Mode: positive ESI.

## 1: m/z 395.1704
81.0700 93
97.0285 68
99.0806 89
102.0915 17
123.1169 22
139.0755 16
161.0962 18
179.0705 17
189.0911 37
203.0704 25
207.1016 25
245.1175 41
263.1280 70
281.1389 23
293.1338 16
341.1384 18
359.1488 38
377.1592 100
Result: Formula only (level 4): C20H26O8, [M+H]+. Eluted at 3.5 min.
Peak formulas, by exact mass: 377.1592 = C20H25O7+ (loss of H2O); 359.1488 = C20H23O6+ (loss of 2 H2O); 341.1384 = C20H21O5+ (loss of 3 H2O); 281.1389 = C15H21O5+; 263.1280 = C15H19O4+; 245.1175 = C15H17O3+; 207.1016 = C12H15O3+; 203.0704 = C12H11O3+; 189.0911 = C12H13O2+; 179.0705 = C10H11O3+; 161.0962 = C11H13O+; 139.0755 = C8H11O2+; 123.1169 = C9H15+; 99.0806 = C6H11O+; 97.0285 = C5H5O2+; 81.0700 = C6H9+

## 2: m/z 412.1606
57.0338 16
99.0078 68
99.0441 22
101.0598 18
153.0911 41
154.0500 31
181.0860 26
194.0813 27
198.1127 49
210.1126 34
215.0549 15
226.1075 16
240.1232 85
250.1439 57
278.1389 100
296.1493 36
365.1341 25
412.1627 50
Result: Best ion formula, uncertain: C19H26NO9+. Estimated probability 0.83. Eluted at 3.5 min.
Peak formulas, by exact mass: 412.1627 = precursor; 296.1493 = C15H22NO5+; 278.1389 = C15H20NO4+; 250.1439 = C14H20NO3+; 240.1232 = C12H18NO4+; 226.1075 = C11H16NO4+; 215.0549 = C9H11O6+; 210.1126 = C11H16NO3+; 198.1127 = C10H16NO3+; 194.0813 = C10H12NO3+; 181.0860 = C10H13O3+; 154.0500 = C7H8NO3+; 153.0911 = C9H13O2+; 101.0598 = C5H9O2+; 99.0441 = C5H7O2+; 99.0078 = C4H3O3+; 57.0338 = C3H5O+

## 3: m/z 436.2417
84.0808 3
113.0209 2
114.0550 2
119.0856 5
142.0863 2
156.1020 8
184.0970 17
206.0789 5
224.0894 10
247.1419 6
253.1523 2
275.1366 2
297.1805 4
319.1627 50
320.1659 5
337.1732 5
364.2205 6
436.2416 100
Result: Likely formula C20H35N3O6 ([M+Na]+, ion C20H35N3NaO6+). Estimated probability 0.97. Eluted at 3.9 min.
Peak formulas, by exact mass: 436.2416 = precursor; 364.2205 = C17H31N3NaO4+ (loss of C3H4O2); 337.1732 = C15H26N2NaO5+ (loss of C5H9NO); 319.1627 = C15H24N2NaO4+; 297.1805 = C15H25N2O4+; 253.1523 = C11H22N2NaO3+; 247.1419 = C12H20N2NaO2+; 224.0894 = C9H15NNaO4+; 206.0789 = C9H13NNaO3+; 184.0970 = C9H14NO3+; 156.1020 = C8H14NO2+; 142.0863 = C7H12NO2+; 119.0856 = C9H11+; 114.0550 = C5H8NO2+; 113.0209 = C3H6NaO3+; 84.0808 = C5H10N+

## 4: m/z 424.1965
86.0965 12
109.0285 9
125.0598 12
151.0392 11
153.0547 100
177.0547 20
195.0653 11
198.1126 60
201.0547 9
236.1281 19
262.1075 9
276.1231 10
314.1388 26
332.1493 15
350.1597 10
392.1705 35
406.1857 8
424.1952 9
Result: Ion formula C21H30NO8+; adduct and structure open. Estimated probability 0.99. Eluted at 4.1 min.
Peak formulas, by exact mass: 424.1952 = precursor; 406.1857 = C21H28NO7+ (loss of H2O); 392.1705 = C20H26NO7+ (loss of CH4O); 350.1597 = C18H24NO6+ (loss of C3H6O2); 332.1493 = C18H22NO5+ (loss of C3H8O3); 314.1388 = C18H20NO4+; 276.1231 = C15H18NO4+; 262.1075 = C14H16NO4+; 236.1281 = C13H18NO3+; 201.0547 = C12H9O3+; 198.1126 = C10H16NO3+; 195.0653 = C10H11O4+; 177.0547 = C10H9O3+; 153.0547 = C8H9O3+; 151.0392 = C8H7O3+; 125.0598 = C7H9O2+; 109.0285 = C6H5O2+; 86.0965 = C5H12N+

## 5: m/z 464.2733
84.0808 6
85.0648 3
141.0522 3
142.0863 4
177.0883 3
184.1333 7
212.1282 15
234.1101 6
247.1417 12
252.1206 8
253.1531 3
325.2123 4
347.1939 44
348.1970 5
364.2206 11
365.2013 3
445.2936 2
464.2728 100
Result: Likely formula C22H39N3O6 ([M+Na]+, ion C22H39N3NaO6+). Estimated probability 0.97. Eluted at 4.7 min.
Peak formulas, by exact mass: 464.2728 = precursor; 364.2206 = C17H31N3NaO4+; 347.1939 = C17H28N2NaO4+; 325.2123 = C17H29N2O4+; 253.1531 = C11H22N2NaO3+; 252.1206 = C11H19NNaO4+; 247.1417 = C12H20N2NaO2+; 234.1101 = C11H17NNaO3+; 212.1282 = C11H18NO3+; 184.1333 = C10H18NO2+; 177.0883 = C9H14NaO2+; 142.0863 = C7H12NO2+; 141.0522 = C5H10NaO3+; 85.0648 = C5H9O+; 84.0808 = C5H10N+

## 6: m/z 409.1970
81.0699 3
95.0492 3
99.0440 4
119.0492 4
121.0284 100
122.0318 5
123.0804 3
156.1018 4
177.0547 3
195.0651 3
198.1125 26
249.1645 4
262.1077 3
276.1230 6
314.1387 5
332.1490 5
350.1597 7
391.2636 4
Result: Ion formula C20H29N2O7+; adduct and structure open. Another ion of the same compound would help confirm this. Estimated probability 0.92. Eluted at 4.7 min.
Peak formulas, by exact mass: 350.1597 = C18H24NO6+ (loss of C2H5NO); 332.1490 = C18H22NO5+ (loss of C2H7NO2); 314.1387 = C18H20NO4+ (loss of C2H9NO3); 276.1230 = C15H18NO4+; 249.1645 = C19H21+; 198.1125 = C10H16NO3+; 121.0284 = C7H5O2+

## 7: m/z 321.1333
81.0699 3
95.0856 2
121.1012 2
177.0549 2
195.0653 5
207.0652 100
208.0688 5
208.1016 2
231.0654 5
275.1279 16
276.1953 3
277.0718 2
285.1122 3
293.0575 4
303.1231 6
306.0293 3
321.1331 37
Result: Level 3: C17H20O6 | [M+H]+ | mycophenolic acid or isomer | COc1c(C)c2c(c(O)c1CC=C(C)CCC(=O)O)C(=O)OC2. (Isocoumarans). Eluted at 4.9 min.
Peak formulas, by exact mass: 321.1331 = precursor; 303.1231 = C17H19O5+ (loss of H2O); 285.1122 = C17H17O4+ (loss of 2 H2O); 275.1279 = C16H19O4+ (loss of CH2O2); 207.0652 = C11H11O4+; 195.0653 = C10H11O4+; 177.0549 = C10H9O3+

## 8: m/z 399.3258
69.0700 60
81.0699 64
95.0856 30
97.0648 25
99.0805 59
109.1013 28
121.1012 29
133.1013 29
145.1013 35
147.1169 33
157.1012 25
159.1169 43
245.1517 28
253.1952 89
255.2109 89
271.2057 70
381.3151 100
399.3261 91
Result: Ion formula C27H43O2+; adduct and structure open. Estimated probability 0.99. Eluted at 4.9 min.
Peak formulas, by exact mass: 399.3261 = precursor; 381.3151 = C27H41O+ (loss of H2O); 271.2057 = C19H27O+; 255.2109 = C19H27+; 253.1952 = C19H25+; 159.1169 = C12H15+; 157.1012 = C12H13+; 147.1169 = C11H15+; 145.1013 = C11H13+; 133.1013 = C10H13+; 121.1012 = C9H13+; 109.1013 = C8H13+; 99.0805 = C6H11O+; 97.0648 = C6H9O+; 95.0856 = C7H11+; 81.0699 = C6H9+; 69.0700 = C5H9+

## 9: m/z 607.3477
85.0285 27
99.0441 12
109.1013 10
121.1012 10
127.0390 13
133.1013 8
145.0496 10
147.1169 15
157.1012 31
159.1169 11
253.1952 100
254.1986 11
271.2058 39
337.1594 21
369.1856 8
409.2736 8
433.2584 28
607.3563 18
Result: Likely formula C33H50O10 ([M+H]+, ion C33H51O10+). Likely class: Steroids and steroid derivatives. Estimated probability 0.99. Eluted at 5.0 min.
Peak formulas, by exact mass: 433.2584 = C25H37O6+; 409.2736 = C27H37O3+; 271.2058 = C19H27O+; 253.1952 = C19H25+; 159.1169 = C12H15+; 157.1012 = C12H13+; 147.1169 = C11H15+; 145.0496 = C6H9O4+; 133.1013 = C10H13+; 127.0390 = C6H7O3+; 121.1012 = C9H13+; 109.1013 = C8H13+; 99.0441 = C5H7O2+; 85.0285 = C4H5O2+

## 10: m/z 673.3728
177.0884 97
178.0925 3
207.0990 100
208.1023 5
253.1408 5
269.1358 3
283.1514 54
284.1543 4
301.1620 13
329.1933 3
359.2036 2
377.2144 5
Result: Unassigned. Eluted at 5.3 min.

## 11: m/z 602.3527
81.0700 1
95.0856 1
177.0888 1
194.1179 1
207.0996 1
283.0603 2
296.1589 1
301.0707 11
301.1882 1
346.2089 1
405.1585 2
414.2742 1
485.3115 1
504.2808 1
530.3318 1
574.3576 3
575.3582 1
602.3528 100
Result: Likely formula C29H49N5O7 ([M+Na]+, ion C29H49N5NaO7+). Likely class: Peptidomimetics. Estimated probability 0.95. Eluted at 5.4 min.
Peak formulas, by exact mass: 602.3528 = precursor; 574.3576 = C28H49N5NaO6+ (loss of CO); 530.3318 = C26H45N5NaO5+ (loss of C3H4O2); 346.2089 = C14H28N5O5+; 296.1589 = C12H23N3NaO4+; 283.0603 = C16H11O5+; 207.0996 = C10H16NaO3+; 194.1179 = C11H16NO2+; 177.0888 = C9H14NaO2+; 95.0856 = C7H11+; 81.0700 = C6H9+

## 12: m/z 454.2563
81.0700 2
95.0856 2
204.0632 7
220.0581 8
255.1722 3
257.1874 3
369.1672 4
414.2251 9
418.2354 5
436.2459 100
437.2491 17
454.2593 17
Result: Likely formula C25H37NO5 ([M+Na]+, ion C25H37NNaO5+). Estimated probability 0.95. Eluted at 5.4 min.
Peak formulas, by exact mass: 454.2593 = precursor; 436.2459 = C25H35NNaO4+ (loss of H2O); 414.2251 = C22H33NNaO5+ (loss of C3H4); 369.1672 = C20H26NaO5+ (loss of C5H11N); 220.0581 = C9H11NNaO4+; 204.0632 = C9H11NNaO3+

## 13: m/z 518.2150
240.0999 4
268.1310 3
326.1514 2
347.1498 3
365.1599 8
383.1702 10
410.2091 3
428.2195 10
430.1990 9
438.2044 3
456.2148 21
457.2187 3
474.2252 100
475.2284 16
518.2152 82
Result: Ion formula C28H33NNaO7+; adduct and structure open. Likely class: Cytochalasans. May be an in-source fragment. Estimated probability 1.00. Eluted at 5.4 min.
Peak formulas, by exact mass: 518.2152 = precursor; 474.2252 = C27H33NNaO5+ (loss of CO2); 456.2148 = C27H31NNaO4+ (loss of CH2O3); 430.1990 = C25H29NNaO4+ (loss of C3H4O3); 428.2195 = C26H31NNaO3+ (loss of C2H2O4); 383.1702 = C20H26NNaO5+•; 365.1599 = C19H25O7+

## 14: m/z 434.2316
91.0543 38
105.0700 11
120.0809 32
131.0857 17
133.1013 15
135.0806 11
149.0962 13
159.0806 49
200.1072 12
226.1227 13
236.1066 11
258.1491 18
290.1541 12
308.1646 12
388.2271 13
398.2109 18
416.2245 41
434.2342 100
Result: Ion formula C27H32NO4+; adduct and structure open. May be an in-source fragment. Estimated probability 0.98. Eluted at 5.4 min.
Peak formulas, by exact mass: 434.2342 = precursor; 398.2109 = C27H28NO2+ (loss of 2 H2O); 388.2271 = C26H30NO2+ (loss of CH2O2); 308.1646 = C20H22NO2+; 290.1541 = C20H20NO+; 258.1491 = C16H20NO2+; 236.1066 = C16H14NO+; 226.1227 = C15H16NO+; 200.1072 = C13H14NO+; 159.0806 = C11H11O+; 149.0962 = C10H13O+; 135.0806 = C9H11O+; 133.1013 = C10H13+; 131.0857 = C10H11+; 120.0809 = C8H10N+; 105.0700 = C8H9+; 91.0543 = C7H7+

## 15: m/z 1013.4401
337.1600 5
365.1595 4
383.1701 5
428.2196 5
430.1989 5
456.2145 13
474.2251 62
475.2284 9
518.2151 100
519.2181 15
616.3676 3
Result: Ion formula C56H66N2NaO14+; adduct and structure open. Estimated probability 0.98. Eluted at 5.4 min.
Peak formulas, by exact mass: 518.2151 = C28H33NNaO7+; 474.2251 = C27H33NNaO5+; 456.2145 = C27H31NNaO4+; 430.1989 = C25H29NNaO4+; 428.2196 = C26H31NNaO3+; 383.1701 = C19H27O8+

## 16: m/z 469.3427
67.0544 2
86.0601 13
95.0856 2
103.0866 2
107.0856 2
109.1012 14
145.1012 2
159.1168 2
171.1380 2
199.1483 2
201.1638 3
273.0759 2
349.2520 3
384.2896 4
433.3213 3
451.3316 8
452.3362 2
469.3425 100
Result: Ion formula C29H45N2O3+; adduct and structure open. Estimated probability 0.92. Eluted at 5.5 min.
Peak formulas, by exact mass: 469.3425 = precursor; 451.3316 = C29H43N2O2+ (loss of H2O); 433.3213 = C29H41N2O+ (loss of 2 H2O); 384.2896 = C25H38NO2+ (loss of C4H7NO); 349.2520 = C25H33O+; 201.1638 = C15H21+; 199.1483 = C15H19+; 171.1380 = C10H19O2+; 159.1168 = C12H15+; 145.1012 = C11H13+; 109.1012 = C8H13+; 107.0856 = C8H11+; 103.0866 = C4H11N2O+; 95.0856 = C7H11+; 86.0601 = C4H8NO+; 67.0544 = C5H7+

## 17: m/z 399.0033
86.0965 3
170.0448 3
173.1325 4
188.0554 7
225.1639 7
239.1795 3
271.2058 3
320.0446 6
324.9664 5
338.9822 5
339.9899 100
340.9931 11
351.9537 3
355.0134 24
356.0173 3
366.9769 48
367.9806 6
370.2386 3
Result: Likely formula C17H12Cl2O7 ([M+H]+, ion C17H13Cl2O7+). Estimated probability 0.91. Eluted at 5.5 min.
Possible structures for C17H12Cl2O7 [M+H]+ (probability): 0.27 Geodin, COC(=O)C1=CC(=O)C=C(OC)C12Oc1c(Cl)c(C)c(Cl)c(O)c1C2=O; 0.04 COC(=O)C1=CC(=O)C=C(C)C12Oc1c(Cl)c(OC)c(Cl)c(O)c1C2=O (in silico); 0.69 none of these
Peak formulas, by exact mass: 366.9769 = C16H9Cl2O6+ (loss of CH4O); 355.0134 = C16H13Cl2O5+ (loss of CO2); 339.9899 = C15H10Cl2O5+•; 338.9822 = C15H9Cl2O5+ (loss of C2H4O2); 324.9664 = C14H7Cl2O5+ (loss of C3H6O2)

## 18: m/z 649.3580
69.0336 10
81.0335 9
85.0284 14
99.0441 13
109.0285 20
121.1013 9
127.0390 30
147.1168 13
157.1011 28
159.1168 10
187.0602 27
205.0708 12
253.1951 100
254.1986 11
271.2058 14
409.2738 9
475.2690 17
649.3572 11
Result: Likely formula C35H52O11 ([M+H]+, ion C35H53O11+). Estimated probability 0.95. Eluted at 5.5 min.
Peak formulas, by exact mass: 649.3572 = precursor; 475.2690 = C27H39O7+; 409.2738 = C27H37O3+; 271.2058 = C19H27O+; 253.1951 = C19H25+; 205.0708 = C8H13O6+; 187.0602 = C8H11O5+; 159.1168 = C12H15+; 157.1011 = C12H13+; 147.1168 = C11H15+; 127.0390 = C6H7O3+; 121.1013 = C9H13+; 109.0285 = C6H5O2+; 99.0441 = C5H7O2+; 85.0284 = C4H5O2+; 81.0335 = C5H5O+; 69.0336 = C4H5O+

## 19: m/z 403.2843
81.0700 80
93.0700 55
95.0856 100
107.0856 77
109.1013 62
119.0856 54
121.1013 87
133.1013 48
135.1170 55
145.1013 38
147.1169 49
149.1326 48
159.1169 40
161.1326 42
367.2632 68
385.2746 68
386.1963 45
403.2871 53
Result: Level 3: C25H38O4 | [M+H]+ | terpestacin or isomer | CC1=CCC2(C)C(=O)C(=O)C(=C(C)CO)C2CCC(C)C(O)CCC(C)=CCC1 Alternative with the same formula: CC1=CCC2(C)C(=O)C(O)=C(C(C)CO)C2CC=C(C)C(O)CCC(C)=CCC1. Eluted at 5.6 min.
Peak formulas, by exact mass: 403.2871 = precursor; 385.2746 = C25H37O3+ (loss of H2O); 367.2632 = C25H35O2+ (loss of 2 H2O); 161.1326 = C12H17+; 159.1169 = C12H15+; 149.1326 = C11H17+; 147.1169 = C11H15+; 145.1013 = C11H13+; 135.1170 = C10H15+; 133.1013 = C10H13+; 121.1013 = C9H13+; 119.0856 = C9H11+; 109.1013 = C8H13+; 107.0856 = C8H11+; 95.0856 = C7H11+; 93.0700 = C7H9+; 81.0700 = C6H9+

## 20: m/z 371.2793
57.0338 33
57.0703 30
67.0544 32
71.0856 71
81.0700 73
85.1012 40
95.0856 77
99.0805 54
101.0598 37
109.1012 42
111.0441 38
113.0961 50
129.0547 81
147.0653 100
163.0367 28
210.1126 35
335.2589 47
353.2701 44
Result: Likely formula C21H38O5 ([M+H]+, ion C21H39O5+). Estimated probability 0.81. Eluted at 5.7 min.
Peak formulas, by exact mass: 353.2701 = C21H37O4+ (loss of H2O); 335.2589 = C21H35O3+ (loss of 2 H2O); 147.0653 = C6H11O4+; 129.0547 = C6H9O3+; 113.0961 = C7H13O+; 111.0441 = C6H7O2+; 109.1012 = C8H13+; 101.0598 = C5H9O2+; 99.0805 = C6H11O+; 95.0856 = C7H11+; 85.1012 = C6H13+; 81.0700 = C6H9+; 71.0856 = C5H11+; 67.0544 = C5H7+; 57.0703 = C4H9+; 57.0338 = C3H5O+

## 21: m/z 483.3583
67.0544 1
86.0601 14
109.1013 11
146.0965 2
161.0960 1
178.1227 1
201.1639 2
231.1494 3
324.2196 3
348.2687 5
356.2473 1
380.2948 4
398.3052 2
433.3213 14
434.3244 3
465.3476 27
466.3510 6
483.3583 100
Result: Ion formula C30H47N2O3+; adduct and structure open. Estimated probability 0.96. Eluted at 5.7 min.
Peak formulas, by exact mass: 483.3583 = precursor; 465.3476 = C30H45N2O2+ (loss of H2O); 433.3213 = C29H41N2O+ (loss of CH6O2); 398.3052 = C26H40NO2+ (loss of C4H7NO); 380.2948 = C26H38NO+; 348.2687 = C25H34N+; 324.2196 = C21H28N2O+•; 231.1494 = C14H19N2O+; 201.1639 = C15H21+; 178.1227 = C11H16NO+; 161.0960 = C11H13O+; 146.0965 = C10H12N+; 109.1013 = C8H13+; 86.0601 = C4H8NO+; 67.0544 = C5H7+

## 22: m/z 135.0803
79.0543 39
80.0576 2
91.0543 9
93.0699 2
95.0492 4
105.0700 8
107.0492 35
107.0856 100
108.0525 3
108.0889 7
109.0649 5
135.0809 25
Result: Level 3: related to the [M+H]+ ion of 4-Phenyl-3-buten-2-one, CC(=O)C=Cc1ccccc1, with -C (-12.0000 Da). Likely C9H10O, observed as [M+H]+. The formula is firmer than the structure. Eluted at 5.7 min.
Peak formulas, by exact mass: 135.0809 = precursor; 109.0649 = C7H9O+ (loss of C2H2); 107.0856 = C8H11+ (loss of CO); 107.0492 = C7H7O+ (loss of C2H4); 105.0700 = C8H9+ (loss of CH2O); 95.0492 = C6H7O+ (loss of C3H4); 93.0699 = C7H9+ (loss of C2H2O); 91.0543 = C7H7+ (loss of C2H4O); 79.0543 = C6H7+ (loss of C3H4O)

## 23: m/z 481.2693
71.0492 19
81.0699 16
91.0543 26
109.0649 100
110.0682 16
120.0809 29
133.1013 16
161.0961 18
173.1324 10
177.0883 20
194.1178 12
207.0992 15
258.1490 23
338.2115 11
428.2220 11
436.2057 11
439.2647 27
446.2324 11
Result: Likely formula C28H33NO5 ([M+NH4]+, ion C28H37N2O5+). Estimated probability 0.97. Eluted at 6.0 min.
Possible structures for C28H33NO5 [M+NH4]+ (probability): 0.26 CC1=CCC(=O)OC23C(=O)NC(Cc4ccccc4)C2C(C)C2(C)OC2C3C=CCC(C)C1=O; 0.06 Arundisin F, CC1=CCOC(=O)OC23C(=O)NC(Cc4ccccc4)C2C(C)C(C)=CC3C=CCC(C)C1=O; 0.05 cytochalasin Z17, CC1=CCC(=O)OC23C(=O)NC(Cc4ccccc4)C2C(C)=C(C)C(O)C3C=CCC(C)C1=O; 0.63 none of these
Peak formulas, by exact mass: 446.2324 = C28H32NO4+ (loss of H2O + NH3); 428.2220 = C28H30NO3+ (loss of 2 H2O + NH3); 338.2115 = C22H28NO2+; 258.1490 = C16H20NO2+; 194.1178 = C11H16NO2+; 173.1324 = C13H17+; 161.0961 = C11H13O+; 133.1013 = C10H13+; 120.0809 = C8H10N+; 109.0649 = C7H9O+; 91.0543 = C7H7+; 81.0699 = C6H9+; 71.0492 = C4H7O+

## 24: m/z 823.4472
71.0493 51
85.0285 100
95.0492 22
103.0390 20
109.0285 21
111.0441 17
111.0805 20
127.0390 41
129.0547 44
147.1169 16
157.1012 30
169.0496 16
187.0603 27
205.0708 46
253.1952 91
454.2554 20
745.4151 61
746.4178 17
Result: Likely formula C43H66O15 ([M+H]+, ion C43H67O15+). Likely class: Steroids and steroid derivatives. Estimated probability 0.96. Eluted at 6.2 min.
Peak formulas, by exact mass: 745.4151 = C41H61O12+ (loss of C2H6O3); 454.2554 = C24H38O8+•; 253.1952 = C19H25+; 205.0708 = C8H13O6+; 187.0603 = C8H11O5+; 169.0496 = C8H9O4+; 157.1012 = C12H13+; 147.1169 = C11H15+; 129.0547 = C6H9O3+; 127.0390 = C6H7O3+; 111.0805 = C7H11O+; 111.0441 = C6H7O2+; 109.0285 = C6H5O2+; 103.0390 = C4H7O3+; 95.0492 = C6H7O+; 85.0285 = C4H5O2+; 71.0493 = C4H7O+

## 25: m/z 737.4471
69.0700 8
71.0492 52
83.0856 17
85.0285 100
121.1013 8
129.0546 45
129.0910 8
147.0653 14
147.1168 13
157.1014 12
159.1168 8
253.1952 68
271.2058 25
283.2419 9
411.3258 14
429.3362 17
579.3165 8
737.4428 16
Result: Likely formula C40H64O12 ([M+H]+, ion C40H65O12+). Likely class: Steroids and steroid derivatives. Estimated probability 0.91. Eluted at 6.2 min.
Peak formulas, by exact mass: 737.4428 = precursor; 579.3165 = C31H47O10+; 429.3362 = C28H45O3+; 411.3258 = C28H43O2+; 283.2419 = C21H31+; 271.2058 = C19H27O+; 253.1952 = C19H25+; 159.1168 = C12H15+; 157.1014 = C12H13+; 147.1168 = C11H15+; 147.0653 = C6H11O4+; 129.0910 = C7H13O2+; 129.0546 = C6H9O3+; 121.1013 = C9H13+; 85.0285 = C4H5O2+; 83.0856 = C6H11+; 71.0492 = C4H7O+; 69.0700 = C5H9+

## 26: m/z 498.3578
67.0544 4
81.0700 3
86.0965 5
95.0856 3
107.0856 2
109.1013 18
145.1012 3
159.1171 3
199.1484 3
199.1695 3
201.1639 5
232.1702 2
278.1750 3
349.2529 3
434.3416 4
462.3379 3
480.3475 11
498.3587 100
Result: Ion formula C31H48NO4+; adduct and structure open. Estimated probability 0.99. Eluted at 6.2 min.
Peak formulas, by exact mass: 498.3587 = precursor; 480.3475 = C31H46NO3+ (loss of H2O); 462.3379 = C31H44NO2+ (loss of 2 H2O); 434.3416 = C30H44NO+ (loss of CH2O2 + H2O); 349.2529 = C25H33O+; 278.1750 = C16H24NO3+; 232.1702 = C15H22NO+; 201.1639 = C15H21+; 199.1695 = C12H23O2+; 199.1484 = C15H19+; 159.1171 = C12H15+; 145.1012 = C11H13+; 109.1013 = C8H13+; 107.0856 = C8H11+; 95.0856 = C7H11+; 86.0965 = C5H12N+; 81.0700 = C6H9+; 67.0544 = C5H7+

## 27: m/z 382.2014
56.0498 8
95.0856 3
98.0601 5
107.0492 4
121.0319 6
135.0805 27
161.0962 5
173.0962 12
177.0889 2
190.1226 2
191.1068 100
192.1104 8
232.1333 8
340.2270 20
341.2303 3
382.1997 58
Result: Ion formula C23H28NO4+; adduct and structure open. Estimated probability 0.96. Eluted at 6.2 min.
Peak formulas, by exact mass: 382.1997 = precursor; 232.1333 = C14H18NO2+; 191.1068 = C12H15O2+; 173.0962 = C12H13O+; 161.0962 = C11H13O+; 135.0805 = C9H11O+; 107.0492 = C7H7O+; 98.0601 = C5H8NO+; 56.0498 = C3H6N+

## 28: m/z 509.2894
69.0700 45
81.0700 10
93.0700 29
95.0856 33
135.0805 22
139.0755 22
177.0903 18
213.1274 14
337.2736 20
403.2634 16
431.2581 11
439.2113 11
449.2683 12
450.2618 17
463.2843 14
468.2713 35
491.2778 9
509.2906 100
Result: Ion formula C31H41O6+; adduct and structure open. Estimated probability 0.94. Eluted at 6.3 min.
Peak formulas, by exact mass: 509.2906 = precursor; 491.2778 = C31H39O5+ (loss of H2O); 463.2843 = C30H39O4+ (loss of CH2O2); 449.2683 = C29H37O4+ (loss of C2H4O2); 439.2113 = C26H31O6+ (loss of C5H10); 431.2581 = C29H35O3+ (loss of C2H6O3); 403.2634 = C28H35O2+; 213.1274 = C15H17O+; 177.0903 = C11H13O2+; 139.0755 = C8H11O2+; 135.0805 = C9H11O+; 95.0856 = C7H11+; 93.0700 = C7H9+; 81.0700 = C6H9+; 69.0700 = C5H9+

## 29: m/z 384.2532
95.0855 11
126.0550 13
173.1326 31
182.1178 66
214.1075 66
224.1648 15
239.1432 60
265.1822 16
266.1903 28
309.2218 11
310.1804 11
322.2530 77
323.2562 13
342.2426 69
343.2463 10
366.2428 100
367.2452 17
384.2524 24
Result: Best ion formula, uncertain: C24H34NO3+. Estimated probability 0.81. Eluted at 6.5 min.
Peak formulas, by exact mass: 384.2524 = precursor; 366.2428 = C24H32NO2+ (loss of H2O); 342.2426 = C22H32NO2+ (loss of C2H2O); 322.2530 = C23H32N+ (loss of CH2O3); 310.1804 = C20H24NO2+ (loss of C4H10O); 309.2218 = C22H29O+ (loss of C2H5NO2); 266.1903 = C19H24N+; 265.1822 = C19H23N+•; 239.1432 = C17H19O+; 224.1648 = C13H22NO2+; 182.1178 = C10H16NO2+; 173.1326 = C13H17+; 126.0550 = C6H8NO2+; 95.0855 = C7H11+

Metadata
Species: Alternaria
Mass spectrometer: Q Exactive
Sample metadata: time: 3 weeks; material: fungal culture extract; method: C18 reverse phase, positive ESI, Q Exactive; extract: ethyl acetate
Title: Chemical and Genetic Fungal Diversity
